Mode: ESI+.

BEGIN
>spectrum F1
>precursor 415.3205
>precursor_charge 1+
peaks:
147.1168 / 158 <C11H15+>
159.1171 / 103 <C12H15+>
161.1325 / 160 <C12H17+>
173.1326 / 87 <C13H17+>
255.2107 / 999 <C19H27+>
256.2148 / 67
273.2211 / 941 <C19H29O+>
274.2242 / 66
357.2790 / 66
415.3205 / 215 <C27H43O3+ precursor>
END
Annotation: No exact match. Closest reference: Tigogenin, CC1CCC2(OC1)OC1CC3C4CCC5CC(O)CCC5(C)C4CCC3(C)C1C2C ([M+H]+ 417.3363), shifted by -2.0157 (-H2). Ion C27H43O3+, neutral C27H42O3. Probably two fewer hydrogens (one more ring or double bond); the site is not known. Treat the relationship as a lead only. Observed at 6.8 min.

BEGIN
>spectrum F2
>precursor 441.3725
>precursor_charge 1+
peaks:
81.0700 / 329 <C6H9+>
93.0699 / 347 <C7H9+>
95.0855 / 999 <C7H11+>
107.0856 / 395 <C8H11+>
109.1012 / 684 <C8H13+>
121.1013 / 503 <C9H13+>
133.1011 / 480 <C10H13+>
135.1168 / 733 <C10H15+>
149.1328 / 488 <C11H17+>
423.3664 / 374
END
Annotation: The ion is C30H49O2+. Likely class: Prenol lipids. Confidence 1.00. Observed at 6.9 min.
Structure candidates for C30H48O2 [M+H]+, most likely first: allobetulone, CC1(C)CCC23CCC4(C)C(CCC5C6(C)CCC(=O)C(C)(C)C6CCC54C)C2C1OC3 0.08; Betulinaldehyde, C=C(C)C1CCC2(C=O)CCC3(C)C(CCC4C5(C)CCC(O)C(C)(C)C5CCC43C)C12 0.04; CC1(C)CCC23CCC4(C)C(CCC5C6(C)C(=O)CCC(C)(C)C6CCC54C)C2C1OC3 0.04; C=C(C=O)C1CCC2(C)CCC3(C)C(CCC4C5(C)CCC(O)C(C)(C)C5CCC43C)C12 0.03; something else 0.81

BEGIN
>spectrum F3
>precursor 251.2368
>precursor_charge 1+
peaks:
57.0704 / 324 <C4H9+>
67.0546 / 477 <C5H7+>
69.0703 / 388 <C5H9+>
71.0860 / 343 <C5H11+>
81.0701 / 827 <C6H9+>
95.0856 / 938 <C7H11+>
109.1012 / 563 <C8H13+>
135.1169 / 324 <C10H15+>
169.1588 / 999 <C11H21O+>
251.2368 / 956 <C17H31O+ precursor>
END
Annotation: The ion is C17H31O+. Likely class: Organooxygen compounds. Confidence 1.00. Observed at 6.9 min.

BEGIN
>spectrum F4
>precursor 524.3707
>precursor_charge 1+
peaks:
60.0813 / 59 <C3H10N+>
86.0965 / 184 <C5H12N+>
104.1070 / 850 <C5H14NO+>
124.9997 / 66 <C2H6O4P+>
184.0733 / 999 <C5H15NO4P+>
506.3611 / 55 <C26H53NO6P+>
524.3702 / 109 <C26H55NO7P+ precursor>
END
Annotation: lysophosphatidylcholine; LPC 18:0; C26H54NO7P; [M+H]+. Observed at 6.9 min.

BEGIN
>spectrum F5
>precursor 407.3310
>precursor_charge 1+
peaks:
81.0701 / 291 <C6H9+>
95.0856 / 424 <C7H11+>
107.0854 / 314 <C8H11+>
109.1013 / 352 <C8H13+>
121.1013 / 348 <C9H13+>
145.1010 / 277 <C11H13+>
147.1167 / 327 <C11H15+>
175.1482 / 325 <C13H19+>
187.1482 / 278 <C14H19+>
407.3311 / 999 <C29H43O+ precursor>
END
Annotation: The ion is C29H43O+. Confidence 0.94. Observed at 6.9 min.

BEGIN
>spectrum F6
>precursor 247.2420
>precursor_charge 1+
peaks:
81.0700 / 322 <C6H9+>
93.0700 / 295 <C7H9+>
95.0855 / 364 <C7H11+>
107.0855 / 310 <C8H11+>
109.1012 / 214 <C8H13+>
121.1012 / 505 <C9H13+>
135.1168 / 447 <C10H15+>
149.1325 / 372 <C11H17+>
163.1481 / 252 <C12H19+>
247.2419 / 999 <C18H31+ precursor>
END
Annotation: The ion is C18H31+. Confidence 1.00. Observed at 7.0 min.

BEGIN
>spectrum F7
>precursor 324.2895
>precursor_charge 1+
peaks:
62.0605 / 999 <C2H8NO+>
67.0546 / 68 <C5H7+>
69.0702 / 41 <C5H9+>
81.0700 / 99 <C6H9+>
83.0857 / 30
95.0855 / 102 <C7H11+>
109.1012 / 52 <C8H13+>
306.2785 / 41 <C20H36NO+>
307.2609 / 29
324.2895 / 135 <C20H38NO2+ precursor>
END
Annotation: Lipid NAE 18:2 (C20H37NO2, [M+H]+); chains and positions are not fixed. Confidence 0.99. Observed at 7.0 min.

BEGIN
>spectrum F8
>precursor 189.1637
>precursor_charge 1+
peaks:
81.0701 / 94 <C6H9+>
95.0857 / 209 <C7H11+>
105.0698 / 200 <C8H9+>
107.0857 / 95 <C8H11+>
119.0857 / 383 <C9H11+>
133.1012 / 524 <C10H13+>
147.1169 / 277 <C11H15+>
149.0234 / 100
161.1328 / 100 <C12H17+>
189.1639 / 999 <C14H21+ precursor>
END
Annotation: The ion is C14H21+. Confidence 1.00. Observed at 7.0 min.
Structure candidates for C14H22O [M+H-H2O]+, most likely first: C=C(C)C1CCC2(C)CCC(O)C=C2C1 0.07; CC1(O)CCC2C=CCC3C(C21)C3(C)C (in silico) 0.03; CC1=CC2(C=CC(C)O2)C(C(C)C)CC1 0.03; something else 0.87

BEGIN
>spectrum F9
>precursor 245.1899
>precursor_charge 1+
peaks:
81.0701 / 245 <C6H9+>
95.0854 / 137 <C7H11+>
133.1012 / 136 <C10H13+>
147.1172 / 233 <C11H15+>
171.1168 / 127 <C13H15+>
173.1325 / 440 <C13H17+>
175.1479 / 270 <C13H19+>
199.1481 / 262 <C15H19+>
227.1788 / 292 <C17H23+>
245.1896 / 999 <C17H25O+ precursor>
END
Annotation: The ion is C17H25O+. Confidence 0.99. Observed at 7.1 min.

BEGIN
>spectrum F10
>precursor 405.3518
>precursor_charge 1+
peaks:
95.0856 / 253 <C7H11+>
109.1013 / 293 <C8H13+>
119.0855 / 135 <C9H11+>
121.1013 / 156 <C9H13+>
133.1012 / 175 <C10H13+>
135.1168 / 140 <C10H15+>
159.1170 / 173 <C12H15+>
187.1483 / 165 <C14H19+>
201.1637 / 346 <C15H21+>
405.3516 / 999 <C30H45+ precursor>
END
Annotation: The ion is C30H45+. Confidence 0.98. Observed at 7.1 min.

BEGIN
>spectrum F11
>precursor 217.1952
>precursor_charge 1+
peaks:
95.0855 / 336 <C7H11+>
105.0700 / 199 <C8H9+>
107.0855 / 255 <C8H11+>
109.1012 / 387 <C8H13+>
119.0855 / 260 <C9H11+>
121.1012 / 253 <C9H13+>
133.1012 / 220 <C10H13+>
147.1169 / 234 <C11H15+>
161.1326 / 467 <C12H17+>
217.1953 / 999 <C16H25+ precursor>
END
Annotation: The ion is C16H25+. Confidence 1.00. Observed at 7.1 min.

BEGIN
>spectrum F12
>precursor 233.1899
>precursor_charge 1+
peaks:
107.0855 / 259 <C8H11+>
119.0856 / 274 <C9H11+>
121.1012 / 349 <C9H13+>
133.1012 / 260 <C10H13+>
159.1170 / 349 <C12H15+>
161.1326 / 272 <C12H17+>
173.1326 / 249 <C13H17+>
175.1481 / 617 <C13H19+>
215.1796 / 621 <C16H23+>
233.1901 / 999 <C16H25O+ precursor>
END
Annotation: The ion is C16H25O+. Confidence 1.00. Observed at 7.1 min.

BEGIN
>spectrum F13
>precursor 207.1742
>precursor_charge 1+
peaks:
93.0699 / 176 <C7H9+>
95.0855 / 261 <C7H11+>
105.0699 / 193 <C8H9+>
107.0855 / 255 <C8H11+>
119.0856 / 229 <C9H11+>
133.1012 / 219 <C10H13+>
147.1169 / 241 <C11H15+>
149.1326 / 999 <C11H17+>
189.1638 / 516 <C14H21+>
207.1745 / 394 <C14H23O+ precursor>
END
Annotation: The ion is C14H23O+. Confidence 1.00. Observed at 7.1 min.
Structure candidates for C14H22O [M+H]+, most likely first: alpha-Irone, CC(=O)C=CC1C(C)=CCC(C)C1(C)C 0.10; something else 0.90

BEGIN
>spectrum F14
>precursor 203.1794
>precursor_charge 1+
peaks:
95.0856 / 398 <C7H11+>
105.0700 / 195 <C8H9+>
107.0856 / 129 <C8H11+>
109.1013 / 223 <C8H13+>
119.0856 / 298 <C9H11+>
133.1012 / 369 <C10H13+>
147.1169 / 388 <C11H15+>
161.1327 / 215 <C12H17+>
175.1483 / 136 <C13H19+>
203.1797 / 999 <C15H23+ precursor>
END
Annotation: The ion is C15H23+. Confidence 1.00. Observed at 7.1 min.

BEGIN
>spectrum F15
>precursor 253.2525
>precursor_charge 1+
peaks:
57.0704 / 870 <C4H9+>
67.0546 / 324 <C5H7+>
71.0859 / 999 <C5H11+>
81.0701 / 799 <C6H9+>
95.0856 / 340 <C7H11+>
97.1013 / 192 <C7H13+>
109.1013 / 339 <C8H13+>
123.1169 / 371 <C9H15+>
141.1273 / 794 <C9H17O+>
253.2526 / 336 <C17H33O+ precursor>
END
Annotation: The ion is C17H33O+. Confidence 1.00. Observed at 7.2 min.

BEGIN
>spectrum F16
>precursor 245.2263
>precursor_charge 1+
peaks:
91.0543 / 293 <C7H7+>
95.0856 / 184 <C7H11+>
119.0857 / 253 <C9H11+>
133.1011 / 440 <C10H13+>
135.1167 / 140 <C10H15+>
147.1170 / 278 <C11H15+>
149.1327 / 150 <C11H17+>
161.1327 / 243 <C12H17+>
175.1481 / 152 <C13H19+>
245.2260 / 999 <C18H29+ precursor>
END
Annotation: The ion is C18H29+. Confidence 1.00. Observed at 7.2 min.

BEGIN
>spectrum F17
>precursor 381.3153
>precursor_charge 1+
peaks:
81.0701 / 302 <C6H9+>
95.0855 / 420 <C7H11+>
107.0857 / 252 <C8H11+>
121.1012 / 295 <C9H13+>
139.1118 / 257 <C9H15O+>
149.1328 / 271 <C11H17+>
159.1168 / 288 <C12H15+>
161.1327 / 321 <C12H17+>
175.1485 / 301 <C13H19+>
381.3157 / 999 <C27H41O+ precursor>
END
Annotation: The ion is C27H41O+. Likely class: Steroids and steroid derivatives. Confidence 0.96. Observed at 7.3 min.

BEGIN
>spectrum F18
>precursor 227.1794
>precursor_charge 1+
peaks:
55.0547 / 15 <C4H7+>
69.0703 / 22 <C5H9+>
90.9768 / 24
121.1009 / 18 <C9H13+>
143.0856 / 128 <C11H11+>
157.1012 / 108 <C12H13+>
171.1168 / 260 <C13H15+>
185.1325 / 128 <C14H17+>
212.1566 / 17
227.1795 / 999 <C17H23+ precursor>
END
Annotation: The ion is C17H23+. Confidence 1.00. Observed at 7.3 min.

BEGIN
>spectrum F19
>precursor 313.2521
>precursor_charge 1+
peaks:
95.0856 / 177 <C7H11+>
109.1012 / 212 <C8H13+>
161.1325 / 219 <C12H17+>
173.1322 / 101 <C13H17+>
185.1324 / 160 <C14H17+>
199.1478 / 255 <C15H19+>
201.1641 / 173 <C15H21+>
255.2111 / 276 <C19H27+>
295.2416 / 504 <C22H31+>
313.2519 / 999 <C22H33O+ precursor>
END
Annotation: The ion is C22H33O+. Confidence 0.98. Observed at 7.3 min.
Structure candidates, most likely first: CC(C=O)C1CCC2C3=CC=C4CCCCC4(C)C3CCC21C as [M+H]+ 0.11; CC(C=O)C1CCC2C3CC=C4CC(O)CCC4(C)C3CCC12C as [M+H-H2O]+ 0.08; CC(=O)C1CCC2C3=CC=C4CC(C)CCC4(C)C3CCC12C as [M+H]+ 0.04; CC(=O)C1C(C)CC2C3CCC4CC=CCC4(C)C3=CCC21C as [M+H]+ 0.04; something else 0.73

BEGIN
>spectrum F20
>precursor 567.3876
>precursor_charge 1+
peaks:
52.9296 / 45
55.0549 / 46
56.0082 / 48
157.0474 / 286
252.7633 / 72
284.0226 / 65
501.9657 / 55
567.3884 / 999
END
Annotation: No confident match or formula. Observed at 7.4 min.

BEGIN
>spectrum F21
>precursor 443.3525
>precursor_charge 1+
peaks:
95.0856 / 999 <C7H11+>
109.1012 / 678 <C8H13+>
121.1012 / 667 <C9H13+>
135.1169 / 521 <C10H15+>
161.1325 / 886 <C12H17+>
163.1479 / 617 <C12H19+>
187.1479 / 560 <C14H19+>
189.1641 / 802 <C14H21+>
425.3390 / 638
443.3510 / 656 <C29H47O3+ precursor>
END
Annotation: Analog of 22-Hydoxy-2-hopen-1-one (CC(C)(O)C1CCC2(C)C1CCC1(C)C2CCC2C3(C)C(=O)C=CC(C)(C)C3CCC21C); mass difference +1.9793, +O -CH2. Formula C29H46O3, [M+H]+. The link is tentative. Observed at 7.4 min.

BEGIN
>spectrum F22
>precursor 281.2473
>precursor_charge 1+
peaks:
67.0546 / 559 <C5H7+>
69.0702 / 823 <C5H9+>
81.0700 / 999 <C6H9+>
83.0857 / 825 <C6H11+>
95.0856 / 955 <C7H11+>
97.1012 / 884 <C7H13+>
109.1013 / 573 <C8H13+>
121.1012 / 500 <C9H13+>
135.1166 / 500 <C10H15+>
281.2487 / 523 <C18H33O2+ precursor>
END
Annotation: The ion is C18H33O2+. Likely class: Fatty Acyls. Confidence 1.00. Observed at 7.4 min.

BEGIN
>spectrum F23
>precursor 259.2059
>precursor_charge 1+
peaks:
131.0855 / 243 <C10H11+>
133.1012 / 255 <C10H13+>
145.1013 / 366 <C11H13+>
147.1172 / 316 <C11H15+>
159.1170 / 486 <C12H15+>
161.1325 / 131 <C12H17+>
173.1328 / 331 <C13H17+>
187.1480 / 237 <C14H19+>
241.1950 / 342 <C18H25+>
259.2060 / 999 <C18H27O+ precursor>
END
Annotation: The ion is C18H27O+. Confidence 1.00. Observed at 7.5 min.

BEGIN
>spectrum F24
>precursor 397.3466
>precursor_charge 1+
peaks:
95.0858 / 258 <C7H11+>
97.0647 / 195 <C6H9O+>
109.1013 / 238 <C8H13+>
121.1013 / 147 <C9H13+>
133.1012 / 242 <C10H13+>
147.1169 / 187 <C11H15+>
189.1637 / 999 <C14H21+>
191.1791 / 209 <C14H23+>
203.1798 / 270 <C15H23+>
397.3484 / 884 <C28H45O+ precursor>
END
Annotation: The ion is C28H45O+. Confidence 0.97. Observed at 7.5 min.

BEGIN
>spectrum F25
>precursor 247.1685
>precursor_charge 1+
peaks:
109.1010 / 59 <C8H13+>
121.1010 / 68 <C9H13+>
124.0870 / 745
127.8694 / 68
133.1006 / 208 <C10H13+>
145.1013 / 79 <C11H13+>
159.1178 / 73 <C12H15+>
173.1333 / 68 <C13H17+>
201.1638 / 999 <C15H21+>
247.1693 / 271 <C16H23O2+ precursor>
END
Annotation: The ion is C16H23O2+. Confidence 1.00. Observed at 7.7 min.

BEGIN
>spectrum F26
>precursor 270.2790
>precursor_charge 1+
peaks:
57.0704 / 238 <C4H9+>
64.0529 / 27
71.0858 / 217 <C5H11+>
141.1280 / 34 <C9H17O+>
158.1541 / 400 <C9H20NO+>
270.2790 / 999 <C17H36NO+ precursor>
END
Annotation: C17H36NO+; most likely C17H35NO as [M+H]+. No structure assigned. Confidence 0.97. Observed at 7.9 min.
Structure candidates for C17H35NO [M+H]+, most likely first: N,N-bis(2-ethylhexyl)formamide, CCCCC(CC)CN(C=O)CC(CC)CCCC 0.28; N,N-dioctylformamide, CCCCCCCCN(C=O)CCCCCCCC 0.06; N-octylnonanamide, CCCCCCCCNC(=O)CCCCCCCC 0.04; something else 0.62

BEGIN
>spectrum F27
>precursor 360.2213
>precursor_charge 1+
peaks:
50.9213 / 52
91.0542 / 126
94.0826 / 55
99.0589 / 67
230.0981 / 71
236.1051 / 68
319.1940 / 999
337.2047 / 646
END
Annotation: Unknown. Observed at 7.9 min.

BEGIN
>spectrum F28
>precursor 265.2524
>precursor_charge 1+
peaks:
69.0703 / 686 <C5H9+>
81.0702 / 548 <C6H9+>
83.0859 / 499 <C6H11+>
95.0856 / 751 <C7H11+>
97.1014 / 428 <C7H13+>
121.1012 / 503 <C9H13+>
135.1166 / 438 <C10H15+>
149.1324 / 380 <C11H17+>
247.2417 / 620 <C18H31+>
265.2523 / 999 <C18H33O+ precursor>
END
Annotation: Lipid FA 18:1 (C18H34O2, [M+H-H2O]+), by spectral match. Double-bond position and branching are not determined. Observed at 8.0 min.

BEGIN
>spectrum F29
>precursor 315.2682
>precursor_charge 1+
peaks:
95.0857 / 198 <C7H11+>
107.0856 / 164 <C8H11+>
109.1013 / 253 <C8H13+>
161.1325 / 160 <C12H17+>
173.1327 / 135 <C13H17+>
187.1483 / 467 <C14H19+>
203.1793 / 386 <C15H23+>
243.2105 / 538 <C18H27+>
297.2574 / 727 <C22H33+>
315.2687 / 999 <C22H35O+ precursor>
END
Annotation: The ion is C22H35O+. Likely class: Steroids and steroid derivatives. Confidence 1.00. Observed at 8.0 min.

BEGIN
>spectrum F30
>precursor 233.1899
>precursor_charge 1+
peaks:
107.0856 / 279 <C8H11+>
119.0858 / 269 <C9H11+>
121.1012 / 299 <C9H13+>
133.1012 / 295 <C10H13+>
145.1013 / 253 <C11H13+>
159.1168 / 497 <C12H15+>
161.1330 / 274 <C12H17+>
175.1485 / 553 <C13H19+>
215.1798 / 781 <C16H23+>
233.1904 / 999 <C16H25O+ precursor>
END
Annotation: The ion is C16H25O+. Confidence 1.00. Observed at 8.0 min.

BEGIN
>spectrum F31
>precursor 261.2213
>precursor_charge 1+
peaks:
93.0699 / 101 <C7H9+>
95.0857 / 80 <C7H11+>
107.0858 / 102 <C8H11+>
109.1010 / 107 <C8H13+>
121.1012 / 98 <C9H13+>
149.1326 / 102 <C11H17+>
201.1639 / 92 <C15H21+>
243.2108 / 999 <C18H27+>
244.2137 / 93
261.2216 / 574 <C18H29O+ precursor>
END
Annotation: The ion is C18H29O+. Confidence 1.00. Observed at 8.0 min.

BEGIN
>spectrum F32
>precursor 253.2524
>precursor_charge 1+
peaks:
57.0704 / 999 <C4H9+>
71.0858 / 598 <C5H11+>
81.0700 / 528 <C6H9+>
85.1012 / 348 <C6H13+>
95.0856 / 451 <C7H11+>
109.1011 / 353 <C8H13+>
113.0960 / 306 <C7H13O+>
123.1168 / 293 <C9H15+>
141.1274 / 317 <C9H17O+>
253.2525 / 275 <C17H33O+ precursor>
END
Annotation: The ion is C17H33O+. Likely class: Fatty Acyls. Confidence 1.00. Observed at 8.1 min.

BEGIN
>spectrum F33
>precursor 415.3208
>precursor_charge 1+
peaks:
69.0703 / 133 <C5H9+>
121.1011 / 150 <C9H13+>
133.1019 / 65 <C10H13+>
145.1017 / 63 <C11H13+>
147.1169 / 77 <C11H15+>
149.0963 / 170
157.1015 / 176 <C12H13+>
253.1950 / 544 <C19H25+>
271.2054 / 999 <C19H27O+>
415.3165 / 134 <C27H43O3+ precursor>
END
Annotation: diosgenin, C27H42O3, [M+H]+, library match (level 2). SMILES CC1CCC2(OC1)OC1CC3C4CC=C5CC(O)CCC5(C)C4CCC3(C)C1C2C. Observed at 8.3 min.

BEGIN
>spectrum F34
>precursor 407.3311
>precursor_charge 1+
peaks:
107.0855 / 171 <C8H11+>
145.1014 / 186 <C11H13+>
159.1170 / 217 <C12H15+>
177.1641 / 186 <C13H21+>
187.1480 / 290 <C14H19+>
201.1638 / 592 <C15H21+>
203.1792 / 174 <C15H23+>
215.1790 / 238 <C16H23+>
360.3247 / 232
407.3307 / 999 <C29H43O+ precursor>
END
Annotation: The ion is C29H43O+. Confidence 0.97. Observed at 8.4 min.

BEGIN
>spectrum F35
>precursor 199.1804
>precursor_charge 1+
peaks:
74.0967 / 999 <C4H12N+>
91.0543 / 325 <C7H7+>
100.0757 / 340 <C5H10NO+>
115.9638 / 59
116.9617 / 44
117.9595 / 283
135.9707 / 50
158.1542 / 203 <C9H20NO+>
176.0788 / 43
199.1807 / 285 <C11H23N2O+ precursor>
END
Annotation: C11H23N2O+; most likely C11H22N2O as [M+H]+. No structure assigned. Confidence 0.95. Observed at 9.1 min.
Structure candidates for C11H22N2O [M+H]+, most likely first: 3-cyclohexyl-1,1-diethylurea, CCN(CC)C(=O)NC1CCCCC1 0.38; something else 0.62

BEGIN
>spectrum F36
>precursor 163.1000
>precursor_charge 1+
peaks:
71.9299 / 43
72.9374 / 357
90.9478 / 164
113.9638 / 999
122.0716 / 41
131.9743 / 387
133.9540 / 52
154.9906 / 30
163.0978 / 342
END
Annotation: Unknown. Observed at 9.2 min.

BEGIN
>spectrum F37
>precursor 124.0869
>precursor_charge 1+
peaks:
82.0652 / 5 <C5H8N+>
83.0605 / 61 <C4H7N2+>
84.0446 / 40
84.0559 / 10 <C3H6N3+>
107.0605 / 29 <C6H7N2+>
116.9719 / 8
124.0870 / 999 <C6H10N3+ precursor>
END
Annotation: The ion is C6H10N3+. Confidence 1.00. Observed at 9.4 min.

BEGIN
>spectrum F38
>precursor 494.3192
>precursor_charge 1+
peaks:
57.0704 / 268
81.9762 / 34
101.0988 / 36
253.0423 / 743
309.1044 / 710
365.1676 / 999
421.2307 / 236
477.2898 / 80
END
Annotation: No confident match or formula. Observed at 9.5 min.

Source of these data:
Organism or sample type: Mus musculus
Instrument: Q Exactive
Sample metadata: sleep: ad libitum; treatment: BBS (control); material: stool; method: C18 reverse phase, positive mode, Q Exactive; strain: C57BL/6N; latitude and longitude as deposited: 42.06 N, 87.67 W; extract: methanol-water (1:1); time: surgery
Title: ONR Primary - Stool
